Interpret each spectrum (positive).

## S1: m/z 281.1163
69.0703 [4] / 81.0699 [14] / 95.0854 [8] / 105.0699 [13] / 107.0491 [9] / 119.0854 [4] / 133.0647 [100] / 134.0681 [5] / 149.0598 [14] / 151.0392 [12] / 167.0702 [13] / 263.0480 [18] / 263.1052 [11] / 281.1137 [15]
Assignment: The ion is C18H17O3+. Elutes at 3.5 min.
Peak assignments: m/z 69.0703 C5H9+; m/z 81.0699 C6H9+; m/z 95.0854 C7H11+; m/z 105.0699 C8H9+; m/z 107.0491 C7H7O+; m/z 119.0854 C9H11+; m/z 133.0647 C9H9O+; m/z 149.0598 C9H9O2+; m/z 151.0392 C8H7O3+; m/z 167.0702 C9H11O3+; m/z 281.1137 C18H17O3+ (precursor)

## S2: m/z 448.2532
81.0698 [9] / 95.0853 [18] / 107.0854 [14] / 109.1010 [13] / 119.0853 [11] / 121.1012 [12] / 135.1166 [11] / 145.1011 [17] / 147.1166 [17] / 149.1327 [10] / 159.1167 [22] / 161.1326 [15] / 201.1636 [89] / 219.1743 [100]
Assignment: C21H38NO9+; most likely C21H34O9 as [M+NH4]+. No structure assigned. Elutes at 3.6 min.
Peak assignments: m/z 81.0698 C6H9+; m/z 95.0853 C7H11+; m/z 107.0854 C8H11+; m/z 109.1010 C8H13+; m/z 119.0853 C9H11+; m/z 121.1012 C9H13+; m/z 135.1166 C10H15+; m/z 145.1011 C11H13+; m/z 147.1166 C11H15+; m/z 149.1327 C11H17+; m/z 159.1167 C12H15+; m/z 161.1326 C12H17+; m/z 201.1636 C15H21+; m/z 219.1743 C15H23O+

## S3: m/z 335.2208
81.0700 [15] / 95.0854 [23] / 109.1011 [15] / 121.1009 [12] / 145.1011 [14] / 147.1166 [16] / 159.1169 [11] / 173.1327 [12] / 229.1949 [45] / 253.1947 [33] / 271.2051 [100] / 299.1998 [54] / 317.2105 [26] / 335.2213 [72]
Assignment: The ion is C20H31O4+. Elutes at 3.6 min.
Peak assignments: m/z 81.0700 C6H9+; m/z 95.0854 C7H11+; m/z 109.1011 C8H13+; m/z 121.1009 C9H13+; m/z 145.1011 C11H13+; m/z 147.1166 C11H15+; m/z 159.1169 C12H15+; m/z 173.1327 C13H17+; m/z 229.1949 C17H25+; m/z 253.1947 C19H25+ loss of CH6O4; m/z 271.2051 C19H27O+ loss of CH2O2 + H2O; m/z 299.1998 C20H27O2+ loss of 2 H2O; m/z 317.2105 C20H29O3+ loss of H2O; m/z 335.2213 C20H31O4+ (precursor)

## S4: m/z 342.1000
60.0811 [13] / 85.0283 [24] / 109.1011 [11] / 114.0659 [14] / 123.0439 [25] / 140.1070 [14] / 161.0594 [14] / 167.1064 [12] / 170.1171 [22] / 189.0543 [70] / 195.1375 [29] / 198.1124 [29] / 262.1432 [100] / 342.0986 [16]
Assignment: C15H20NO6S+; most likely C15H19NO6S as [M+H]+. No structure assigned. Likely class: Organic sulfuric acids and derivatives. Elutes at 3.7 min.
Peak assignments: m/z 60.0811 C3H10N+; m/z 85.0283 C4H5O2+; m/z 109.1011 C8H13+; m/z 123.0439 C7H7O2+; m/z 140.1070 C8H14NO+; m/z 161.0594 C10H9O2+; m/z 167.1064 C10H15O2+; m/z 170.1171 C9H16NO2+; m/z 189.0543 C11H9O3+; m/z 195.1375 C12H19O2+; m/z 198.1124 C10H16NO3+; m/z 262.1432 C15H20NO3+ loss of SO3; m/z 342.0986 C15H20NO6S+ (precursor)

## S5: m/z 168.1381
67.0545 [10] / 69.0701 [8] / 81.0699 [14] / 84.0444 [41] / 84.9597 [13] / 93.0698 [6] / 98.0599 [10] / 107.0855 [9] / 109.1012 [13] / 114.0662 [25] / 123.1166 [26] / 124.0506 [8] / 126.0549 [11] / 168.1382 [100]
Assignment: The ion is C10H18NO+. Elutes at 3.8 min.
Peak assignments: m/z 67.0545 C5H7+; m/z 69.0701 C5H9+ loss of C5H9NO; m/z 81.0699 C6H9+ loss of C4H9NO; m/z 84.0444 C4H6NO+ loss of C6H12; m/z 93.0698 C7H9+ loss of C3H9NO; m/z 98.0599 C5H8NO+ loss of C5H10; m/z 107.0855 C8H11+ loss of C2H7NO; m/z 109.1012 C8H13+ loss of C2H5NO; m/z 123.1166 C9H15+ loss of CH3NO; m/z 168.1382 C10H18NO+ (precursor)
Ranked candidates for C10H19NO2 [M+H-H2O]+: Atagabalin, CC1CC(CN)(CC(=O)O)CC1C: 0.10; something else: 0.90

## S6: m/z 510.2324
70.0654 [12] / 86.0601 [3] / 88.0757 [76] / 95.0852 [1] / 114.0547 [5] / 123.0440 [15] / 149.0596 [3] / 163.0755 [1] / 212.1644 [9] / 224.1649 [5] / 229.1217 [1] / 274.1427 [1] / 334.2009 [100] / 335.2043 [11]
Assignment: The ion is C25H36NO10+. Elutes at 3.8 min.
Peak assignments: m/z 70.0654 C4H8N+; m/z 88.0757 C4H10NO+; m/z 114.0547 C5H8NO2+; m/z 123.0440 C7H7O2+; m/z 212.1644 C12H22NO2+; m/z 224.1649 C13H22NO2+; m/z 334.2009 C19H28NO4+

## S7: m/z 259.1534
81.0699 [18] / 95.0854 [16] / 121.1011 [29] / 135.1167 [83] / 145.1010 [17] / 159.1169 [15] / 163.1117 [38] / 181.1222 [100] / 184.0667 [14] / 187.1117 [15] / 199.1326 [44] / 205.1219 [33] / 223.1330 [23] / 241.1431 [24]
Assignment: C13H23O5+; most likely C13H22O5 as [M+H]+. No structure assigned. Elutes at 3.8 min.
Peak assignments: m/z 81.0699 C6H9+; m/z 95.0854 C7H11+; m/z 121.1011 C9H13+; m/z 135.1167 C10H15+; m/z 145.1010 C11H13+; m/z 159.1169 C12H15+; m/z 163.1117 C11H15O+ loss of C2H8O4; m/z 181.1222 C11H17O2+ loss of C2H6O3; m/z 187.1117 C13H15O+ loss of H8O4; m/z 199.1326 C11H19O3+ loss of C2H4O2; m/z 205.1219 C13H17O2+ loss of 3 H2O; m/z 223.1330 C13H19O3+ loss of 2 H2O; m/z 241.1431 C13H21O4+ loss of H2O
Ranked candidates for C13H22O5 [M+H]+: 7-[(2R,5R)-5-(carboxymethyl)oxolan-2-yl]heptanoic acid, O=C(O)CCCCCCC1CCC(CC(=O)O)O1: 0.38; something else: 0.62

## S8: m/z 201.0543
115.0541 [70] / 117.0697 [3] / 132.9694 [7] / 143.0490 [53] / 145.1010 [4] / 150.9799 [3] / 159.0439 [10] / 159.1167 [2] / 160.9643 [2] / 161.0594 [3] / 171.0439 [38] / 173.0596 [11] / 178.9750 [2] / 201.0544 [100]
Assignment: The ion is C12H9O3+. Elutes at 3.9 min.
Peak assignments: m/z 115.0541 C9H7+ loss of C3H2O3; m/z 117.0697 C9H9+ loss of C3O3; m/z 143.0490 C10H7O+ loss of C2H2O2; m/z 159.0439 C10H7O2+ loss of C2H2O; m/z 171.0439 C11H7O2+ loss of CH2O; m/z 173.0596 C11H9O2+ loss of CO; m/z 201.0544 C12H9O3+ (precursor)

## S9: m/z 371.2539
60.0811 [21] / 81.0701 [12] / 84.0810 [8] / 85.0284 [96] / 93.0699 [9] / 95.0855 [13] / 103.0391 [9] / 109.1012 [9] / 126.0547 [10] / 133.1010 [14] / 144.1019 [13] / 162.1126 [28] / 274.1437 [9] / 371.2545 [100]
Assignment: Best ion formula, uncertain: C19H35N2O5+. Elutes at 3.9 min.
Peak assignments: m/z 60.0811 C3H10N+; m/z 81.0701 C6H9+; m/z 84.0810 C5H10N+; m/z 85.0284 C4H5O2+; m/z 93.0699 C7H9+; m/z 95.0855 C7H11+; m/z 103.0391 C4H7O3+; m/z 109.1012 C8H13+; m/z 126.0547 C6H8NO2+; m/z 133.1010 C10H13+; m/z 144.1019 C7H14NO2+; m/z 162.1126 C7H16NO3+; m/z 371.2545 C19H35N2O5+ (precursor)

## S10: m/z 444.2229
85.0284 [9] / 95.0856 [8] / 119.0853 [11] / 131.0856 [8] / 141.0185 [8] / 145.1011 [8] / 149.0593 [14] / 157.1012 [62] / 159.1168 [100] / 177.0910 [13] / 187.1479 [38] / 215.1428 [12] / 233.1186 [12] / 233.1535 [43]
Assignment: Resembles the [M+NH4]+ spectrum of sonchuside A (CC1=CCC(OC2OC(CO)C(O)C(O)C2O)C(C)=CC2OC(=O)C(C)C2CC1, m/z 430.2435); the precursor differs by +O -H2. Ion C21H34NO9+, neutral C21H30O9. The link is tentative. Elutes at 3.9 min.
Peak assignments: m/z 119.0853 C9H11+; m/z 131.0856 C10H11+; m/z 145.1011 C11H13+; m/z 149.0593 C9H9O2+; m/z 157.1012 C12H13+; m/z 159.1168 C12H15+; m/z 177.0910 C11H13O2+; m/z 187.1479 C14H19+; m/z 215.1428 C15H19O+; m/z 233.1535 C15H21O2+

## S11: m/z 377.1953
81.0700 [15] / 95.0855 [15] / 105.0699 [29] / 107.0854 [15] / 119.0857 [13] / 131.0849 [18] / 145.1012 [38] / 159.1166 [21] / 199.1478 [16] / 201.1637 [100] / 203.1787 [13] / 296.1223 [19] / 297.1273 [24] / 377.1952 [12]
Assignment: The ion is C21H29O6+. Elutes at 4.0 min.
Peak assignments: m/z 81.0700 C6H9+; m/z 95.0855 C7H11+; m/z 105.0699 C8H9+; m/z 107.0854 C8H11+; m/z 119.0857 C9H11+; m/z 131.0849 C10H11+; m/z 145.1012 C11H13+; m/z 159.1166 C12H15+; m/z 199.1478 C15H19+; m/z 201.1637 C15H21+; m/z 203.1787 C15H23+; m/z 377.1952 C21H29O6+ (precursor)

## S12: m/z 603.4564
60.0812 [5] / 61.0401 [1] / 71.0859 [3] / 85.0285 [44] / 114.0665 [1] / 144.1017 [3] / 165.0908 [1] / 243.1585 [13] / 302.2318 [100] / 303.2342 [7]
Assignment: The ion is C32H63N2O8+. Likely class: Fatty Acyls. Elutes at 4.1 min.
Peak assignments: m/z 60.0812 C3H10N+; m/z 85.0285 C4H5O2+; m/z 243.1585 C13H23O4+; m/z 302.2318 C16H32NO4+

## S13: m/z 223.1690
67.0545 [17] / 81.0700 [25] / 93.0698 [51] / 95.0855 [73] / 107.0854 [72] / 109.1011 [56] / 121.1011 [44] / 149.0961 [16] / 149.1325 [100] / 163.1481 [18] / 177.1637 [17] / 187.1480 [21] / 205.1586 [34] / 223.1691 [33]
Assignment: Level 3: related to the [M+H-H2O]+ ion of Walleminone, C=C1CC(O)C(O)C(C)C(=O)CC2C1CC2(C)C, with -C (-12.0000 Da). That gives C14H23O2+. The formula is firmer than the structure. Elutes at 4.1 min.
Peak assignments: m/z 67.0545 C5H7+; m/z 81.0700 C6H9+; m/z 93.0698 C7H9+; m/z 95.0855 C7H11+; m/z 107.0854 C8H11+; m/z 109.1011 C8H13+; m/z 121.1011 C9H13+; m/z 149.0961 C10H13O+ loss of C4H10O; m/z 149.1325 C11H17+ loss of C3H6O2; m/z 163.1481 C12H19+ loss of C2H4O2; m/z 177.1637 C13H21+ loss of CH2O2; m/z 187.1480 C14H19+ loss of 2 H2O; m/z 205.1586 C14H21O+ loss of H2O; m/z 223.1691 C14H23O2+ (precursor)

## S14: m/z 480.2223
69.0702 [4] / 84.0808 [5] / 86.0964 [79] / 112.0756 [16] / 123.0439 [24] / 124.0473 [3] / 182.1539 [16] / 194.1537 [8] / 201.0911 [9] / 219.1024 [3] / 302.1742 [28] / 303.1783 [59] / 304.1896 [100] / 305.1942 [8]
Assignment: C24H34NO9+; most likely C24H33NO9 as [M+H]+. No structure assigned. Elutes at 4.1 min.
Peak assignments: m/z 84.0808 C5H10N+; m/z 86.0964 C5H12N+; m/z 112.0756 C6H10NO+; m/z 123.0439 C7H7O2+; m/z 182.1539 C11H20NO+; m/z 194.1537 C12H20NO+; m/z 201.0911 C13H13O2+; m/z 302.1742 C18H24NO3+; m/z 304.1896 C18H26NO3+

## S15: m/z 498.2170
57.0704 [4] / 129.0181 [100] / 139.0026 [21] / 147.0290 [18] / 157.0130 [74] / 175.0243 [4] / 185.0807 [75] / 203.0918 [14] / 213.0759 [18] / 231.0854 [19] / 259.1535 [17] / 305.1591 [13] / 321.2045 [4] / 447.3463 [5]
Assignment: C20H36NO13+; most likely C20H32O13 as [M+NH4]+. No structure assigned. Elutes at 4.1 min.
Peak assignments: m/z 129.0181 C5H5O4+; m/z 147.0290 C5H7O5+; m/z 157.0130 C6H5O5+; m/z 185.0807 C9H13O4+; m/z 203.0918 C9H15O5+; m/z 213.0759 C10H13O5+; m/z 231.0854 C10H15O6+; m/z 259.1535 C13H23O5+; m/z 305.1591 C14H25O7+

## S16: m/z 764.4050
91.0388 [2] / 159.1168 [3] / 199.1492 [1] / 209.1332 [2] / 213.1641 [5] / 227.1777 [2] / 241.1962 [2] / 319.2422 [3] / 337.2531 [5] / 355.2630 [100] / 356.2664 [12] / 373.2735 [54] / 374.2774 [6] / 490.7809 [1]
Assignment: C36H62NO16+; most likely C36H58O16 as [M+NH4]+. No structure assigned. Likely class: Steroids and steroid derivatives. Elutes at 4.2 min.
Peak assignments: m/z 213.1641 C16H21+; m/z 337.2531 C24H33O+; m/z 355.2630 C24H35O2+; m/z 373.2735 C24H37O3+
Ranked candidates for C36H58O16 [M+NH4]+: CC(CCC(=O)O)C1CCC2C3C(O)CC4CC(OC5OC(C(=O)O)C(O)C(OC6OC(CO)C(O)C(O)C6O)C5O)CCC4(C)C3CC(O)C12C (in silico): 0.06; CC(CCC(=O)O)C1CCC2C3C(O)CC4CC(OC5OC(C(=O)O)C(OC6OC(CO)C(O)C(O)C6O)C(O)C5O)CCC4(C)C3CC(O)C12C (in silico): 0.05; something else: 0.89

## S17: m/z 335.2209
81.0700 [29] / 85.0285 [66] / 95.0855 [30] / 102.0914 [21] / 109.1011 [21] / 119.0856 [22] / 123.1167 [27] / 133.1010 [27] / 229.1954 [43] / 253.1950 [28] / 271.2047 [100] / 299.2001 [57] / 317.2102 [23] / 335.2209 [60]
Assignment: The ion is C20H31O4+. Elutes at 4.2 min.
Peak assignments: m/z 81.0700 C6H9+; m/z 85.0285 C4H5O2+; m/z 95.0855 C7H11+; m/z 109.1011 C8H13+; m/z 119.0856 C9H11+; m/z 123.1167 C9H15+; m/z 133.1010 C10H13+; m/z 229.1954 C17H25+; m/z 253.1950 C19H25+ loss of CH6O4; m/z 271.2047 C19H27O+ loss of CH2O2 + H2O; m/z 299.2001 C20H27O2+ loss of 2 H2O; m/z 317.2102 C20H29O3+ loss of H2O; m/z 335.2209 C20H31O4+ (precursor)

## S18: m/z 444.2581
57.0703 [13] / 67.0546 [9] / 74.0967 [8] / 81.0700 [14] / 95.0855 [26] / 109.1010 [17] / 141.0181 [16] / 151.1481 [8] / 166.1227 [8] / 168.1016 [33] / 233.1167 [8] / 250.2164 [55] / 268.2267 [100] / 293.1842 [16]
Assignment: The ion is C22H38NO8+. Elutes at 4.3 min.
Peak assignments: m/z 57.0703 C4H9+; m/z 67.0546 C5H7+; m/z 74.0967 C4H12N+; m/z 81.0700 C6H9+; m/z 95.0855 C7H11+; m/z 109.1010 C8H13+; m/z 141.0181 C6H5O4+; m/z 151.1481 C11H19+; m/z 166.1227 C10H16NO+; m/z 168.1016 C9H14NO2+; m/z 233.1167 C14H17O3+; m/z 250.2164 C16H28NO+; m/z 268.2267 C16H30NO2+

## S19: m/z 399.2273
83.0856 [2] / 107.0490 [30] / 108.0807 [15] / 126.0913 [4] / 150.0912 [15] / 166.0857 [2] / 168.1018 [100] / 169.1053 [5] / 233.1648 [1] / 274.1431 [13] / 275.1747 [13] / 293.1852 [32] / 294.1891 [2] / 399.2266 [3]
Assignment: C23H31N2O4+; most likely C23H30N2O4 as [M+H]+. No structure assigned. Elutes at 4.3 min.
Peak assignments: m/z 107.0490 C7H7O+; m/z 108.0807 C7H10N+; m/z 150.0912 C9H12NO+; m/z 168.1018 C9H14NO2+; m/z 274.1431 C16H20NO3+; m/z 275.1747 C16H23N2O2+; m/z 293.1852 C16H25N2O3+; m/z 399.2266 C23H31N2O4+ (precursor)

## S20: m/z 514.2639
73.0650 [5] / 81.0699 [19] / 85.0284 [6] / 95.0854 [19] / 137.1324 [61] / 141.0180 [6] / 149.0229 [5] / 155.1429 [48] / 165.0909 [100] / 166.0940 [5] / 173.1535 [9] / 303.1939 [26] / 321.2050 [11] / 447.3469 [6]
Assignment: C25H40NO10+; most likely C25H36O10 as [M+NH4]+. No structure assigned. Elutes at 4.4 min.
Peak assignments: m/z 73.0650 C4H9O+; m/z 81.0699 C6H9+; m/z 85.0284 C4H5O2+; m/z 95.0854 C7H11+; m/z 137.1324 C10H17+; m/z 141.0180 C6H5O4+; m/z 149.0229 C8H5O3+; m/z 155.1429 C10H19O+; m/z 165.0909 C10H13O2+; m/z 173.1535 C10H21O2+; m/z 321.2050 C19H29O4+
Ranked candidates for C25H36O10 [M+NH4]+: alpha-CMBHC glucuronide, Cc1c(C)c2c(c(C)c1OC1OC(C(=O)O)C(O)C(O)C1O)CCC(C)(CCCC(C)C(=O)O)O2: 0.17; something else: 0.83

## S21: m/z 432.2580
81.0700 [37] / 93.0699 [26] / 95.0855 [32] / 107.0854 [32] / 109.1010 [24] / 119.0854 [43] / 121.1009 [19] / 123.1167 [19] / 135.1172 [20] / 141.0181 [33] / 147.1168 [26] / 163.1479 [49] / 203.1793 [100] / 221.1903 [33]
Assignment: C21H38NO8+; most likely C21H34O8 as [M+NH4]+. No structure assigned. Elutes at 4.4 min.
Peak assignments: m/z 81.0700 C6H9+; m/z 93.0699 C7H9+; m/z 95.0855 C7H11+; m/z 107.0854 C8H11+; m/z 109.1010 C8H13+; m/z 119.0854 C9H11+; m/z 121.1009 C9H13+; m/z 123.1167 C9H15+; m/z 135.1172 C10H15+; m/z 141.0181 C6H5O4+; m/z 147.1168 C11H15+; m/z 163.1479 C12H19+; m/z 203.1793 C15H23+; m/z 221.1903 C15H25O+

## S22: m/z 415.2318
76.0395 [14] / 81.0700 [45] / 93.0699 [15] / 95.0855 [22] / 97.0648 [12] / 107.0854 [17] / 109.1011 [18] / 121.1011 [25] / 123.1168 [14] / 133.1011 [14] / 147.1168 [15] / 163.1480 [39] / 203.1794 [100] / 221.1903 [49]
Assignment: The ion is C21H35O8+. Elutes at 4.5 min.
Peak assignments: m/z 81.0700 C6H9+; m/z 93.0699 C7H9+; m/z 95.0855 C7H11+; m/z 97.0648 C6H9O+; m/z 107.0854 C8H11+; m/z 109.1011 C8H13+; m/z 121.1011 C9H13+; m/z 123.1168 C9H15+; m/z 133.1011 C10H13+; m/z 147.1168 C11H15+; m/z 163.1480 C12H19+; m/z 203.1794 C15H23+; m/z 221.1903 C15H25O+

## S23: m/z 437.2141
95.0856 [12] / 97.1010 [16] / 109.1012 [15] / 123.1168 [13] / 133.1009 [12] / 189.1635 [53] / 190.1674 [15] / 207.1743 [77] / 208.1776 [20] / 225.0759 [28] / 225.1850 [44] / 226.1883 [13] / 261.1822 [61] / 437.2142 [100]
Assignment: C21H34NaO8+; most likely C21H34O8 as [M+Na]+. No structure assigned. Elutes at 4.5 min.
Peak assignments: m/z 95.0856 C7H11+; m/z 97.1010 C7H13+; m/z 109.1012 C8H13+; m/z 123.1168 C9H15+; m/z 133.1009 C10H13+; m/z 189.1635 C14H21+; m/z 207.1743 C14H23O+; m/z 225.0759 C11H13O5+; m/z 225.1850 C14H25O2+; m/z 261.1822 C15H26NaO2+; m/z 437.2142 C21H34NaO8+ (precursor)

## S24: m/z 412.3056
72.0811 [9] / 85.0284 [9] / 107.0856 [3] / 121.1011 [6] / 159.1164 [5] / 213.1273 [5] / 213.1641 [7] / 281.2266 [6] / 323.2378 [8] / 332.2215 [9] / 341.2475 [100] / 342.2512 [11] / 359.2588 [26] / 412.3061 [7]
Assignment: The ion is C23H42NO5+. Likely class: Steroids and steroid derivatives. Elutes at 4.6 min.
Peak assignments: m/z 85.0284 C4H5O2+; m/z 121.1011 C9H13+; m/z 159.1164 C12H15+; m/z 213.1273 C15H17O+; m/z 213.1641 C16H21+; m/z 281.2266 C21H29+; m/z 323.2378 C23H31O+ loss of H11NO4; m/z 332.2215 C20H30NO3+ loss of C3H12O2; m/z 341.2475 C23H33O2+ loss of H9NO3; m/z 359.2588 C23H35O3+ loss of 2 H2O + NH3; m/z 412.3061 C23H42NO5+ (precursor)

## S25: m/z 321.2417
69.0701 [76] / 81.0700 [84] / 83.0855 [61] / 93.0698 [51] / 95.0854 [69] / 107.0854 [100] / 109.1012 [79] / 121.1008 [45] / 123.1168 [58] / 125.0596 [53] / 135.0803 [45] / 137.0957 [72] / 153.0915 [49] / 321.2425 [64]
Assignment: The ion is C20H33O3+. Elutes at 4.7 min.
Peak assignments: m/z 69.0701 C5H9+; m/z 81.0700 C6H9+; m/z 83.0855 C6H11+; m/z 93.0698 C7H9+; m/z 95.0854 C7H11+; m/z 107.0854 C8H11+; m/z 109.1012 C8H13+; m/z 121.1008 C9H13+; m/z 123.1168 C9H15+; m/z 125.0596 C7H9O2+; m/z 135.0803 C9H11O+; m/z 137.0957 C9H13O+; m/z 153.0915 C9H13O2+; m/z 321.2425 C20H33O3+ (precursor)

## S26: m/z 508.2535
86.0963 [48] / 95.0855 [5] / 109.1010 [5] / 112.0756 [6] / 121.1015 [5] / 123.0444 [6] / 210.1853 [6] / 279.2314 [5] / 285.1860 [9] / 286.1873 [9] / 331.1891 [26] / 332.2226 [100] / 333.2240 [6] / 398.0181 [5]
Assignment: C26H38NO9+; most likely C26H37NO9 as [M+H]+. No structure assigned. Elutes at 4.7 min.
Peak assignments: m/z 86.0963 C5H12N+; m/z 95.0855 C7H11+; m/z 109.1010 C8H13+; m/z 112.0756 C6H10NO+; m/z 121.1015 C9H13+; m/z 123.0444 C7H7O2+; m/z 210.1853 C13H24NO+; m/z 279.2314 C18H31O2+; m/z 285.1860 C19H25O2+; m/z 331.1891 C20H27O4+; m/z 332.2226 C20H30NO3+

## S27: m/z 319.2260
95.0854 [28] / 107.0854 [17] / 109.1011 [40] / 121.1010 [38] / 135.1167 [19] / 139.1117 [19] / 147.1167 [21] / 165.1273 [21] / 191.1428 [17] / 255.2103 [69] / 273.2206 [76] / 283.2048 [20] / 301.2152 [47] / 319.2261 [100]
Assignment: The ion is C20H31O3+. Likely class: Prenol lipids. Elutes at 4.7 min.
Peak assignments: m/z 95.0854 C7H11+; m/z 107.0854 C8H11+; m/z 109.1011 C8H13+; m/z 121.1010 C9H13+; m/z 135.1167 C10H15+; m/z 139.1117 C9H15O+; m/z 147.1167 C11H15+; m/z 165.1273 C11H17O+; m/z 191.1428 C13H19O+; m/z 255.2103 C19H27+ loss of CH2O2 + H2O; m/z 273.2206 C19H29O+ loss of CH2O2; m/z 283.2048 C20H27O+ loss of 2 H2O; m/z 301.2152 C20H29O2+ loss of H2O; m/z 319.2261 C20H31O3+ (precursor)

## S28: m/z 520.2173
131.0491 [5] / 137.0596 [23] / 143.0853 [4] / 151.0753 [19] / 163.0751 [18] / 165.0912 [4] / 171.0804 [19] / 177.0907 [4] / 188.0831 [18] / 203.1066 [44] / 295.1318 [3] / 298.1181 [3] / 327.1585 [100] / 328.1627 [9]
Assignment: C26H34NO10+; most likely C26H30O10 as [M+NH4]+. No structure assigned. Elutes at 5.0 min.
Peak assignments: m/z 131.0491 C9H7O+; m/z 137.0596 C8H9O2+; m/z 143.0853 C11H11+; m/z 151.0753 C9H11O2+; m/z 163.0751 C10H11O2+; m/z 171.0804 C12H11O+; m/z 177.0907 C11H13O2+; m/z 188.0831 C12H12O2+•; m/z 203.1066 C13H15O2+; m/z 327.1585 C20H23O4+

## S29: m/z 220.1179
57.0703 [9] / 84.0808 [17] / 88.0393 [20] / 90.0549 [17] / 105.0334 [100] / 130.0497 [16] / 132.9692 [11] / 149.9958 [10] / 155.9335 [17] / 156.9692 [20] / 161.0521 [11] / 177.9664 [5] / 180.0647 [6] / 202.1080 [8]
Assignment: C9H18NO5+; most likely C9H17NO5 as [M+H]+. No structure assigned. Elutes at 6.7 min.
Peak assignments: m/z 57.0703 C4H9+; m/z 84.0808 C5H10N+; m/z 88.0393 C3H6NO2+; m/z 90.0549 C3H8NO2+; m/z 105.0334 C7H5O+; m/z 130.0497 C5H8NO3+ loss of C4H10O2; m/z 202.1080 C9H16NO4+ loss of H2O
Ranked candidates for C9H17NO5 [M+H]+: pantothenic acid, CC(C)(CO)C(O)C(=O)NCCC(=O)O: 0.08; 2-[(2,4-dihydroxy-3,3-dimethylbutanoyl)amino]propanoic acid, CC(NC(=O)C(O)C(C)(C)CO)C(=O)O: 0.05; something else: 0.87

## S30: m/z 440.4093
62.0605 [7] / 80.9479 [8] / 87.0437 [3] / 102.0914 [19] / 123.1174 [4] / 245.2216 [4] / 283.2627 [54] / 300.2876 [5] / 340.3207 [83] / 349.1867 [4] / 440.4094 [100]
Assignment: C27H54NO3+; most likely C27H53NO3 as [M+H]+. No structure assigned. Likely class: Fatty Acyls. Elutes at 6.8 min.
Peak assignments: m/z 62.0605 C2H8NO+; m/z 87.0437 C4H7O2+; m/z 102.0914 C5H12NO+; m/z 123.1174 C9H15+; m/z 283.2627 C18H35O2+; m/z 340.3207 C21H42NO2+; m/z 440.4094 C27H54NO3+ (precursor)
Ranked candidates for C27H53NO3 [M+H]+: CCCCCCCCCCCCCCCC(=O)OCCN1C(C)(C)CC(O)CC1(C)C (in silico): 0.20; something else: 0.80

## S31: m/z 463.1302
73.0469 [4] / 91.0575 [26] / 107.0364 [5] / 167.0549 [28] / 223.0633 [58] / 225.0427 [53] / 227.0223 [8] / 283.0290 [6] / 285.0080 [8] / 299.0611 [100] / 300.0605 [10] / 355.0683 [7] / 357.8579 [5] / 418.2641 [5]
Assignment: The ion is C23H22F3N2O3S+. Elutes at 7.4 min.
Peak assignments: m/z 91.0575 C4H11S+; m/z 299.0611 C16H13NO3S+•; m/z 355.0683 C19H10F3N2O2+

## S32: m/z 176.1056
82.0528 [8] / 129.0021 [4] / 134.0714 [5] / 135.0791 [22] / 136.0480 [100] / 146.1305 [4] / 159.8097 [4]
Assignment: No confident match or formula. Elutes at 9.7 min.

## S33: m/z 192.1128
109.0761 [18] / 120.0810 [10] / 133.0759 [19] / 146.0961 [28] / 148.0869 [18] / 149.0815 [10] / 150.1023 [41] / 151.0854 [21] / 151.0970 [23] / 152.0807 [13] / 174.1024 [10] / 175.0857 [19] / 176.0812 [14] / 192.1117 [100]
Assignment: The ion is C10H14N3O+. Elutes at 11.7 min.
Peak assignments: m/z 109.0761 C6H9N2+ loss of C4H5NO; m/z 120.0810 C8H10N+ loss of C2H4N2O; m/z 133.0759 C8H9N2+ loss of C2H5NO; m/z 148.0869 C8H10N3+ loss of C2H4O; m/z 150.1023 C8H12N3+ loss of C2H2O; m/z 174.1024 C10H12N3+ loss of H2O; m/z 175.0857 C10H11N2O+ loss of NH3; m/z 176.0812 C9H10N3O+ loss of CH4; m/z 192.1117 C10H14N3O+ (precursor)

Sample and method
Organism or sample type: Homo sapiens
Acquired on: Q Exactive
Preparation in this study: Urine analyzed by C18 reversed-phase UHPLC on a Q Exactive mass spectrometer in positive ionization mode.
Run details: method: C18 RP-UHPLC positive mode, Q Exactive; material: urine; clinical group: type 1 diabetes
Project: SEED Grants - - Urine
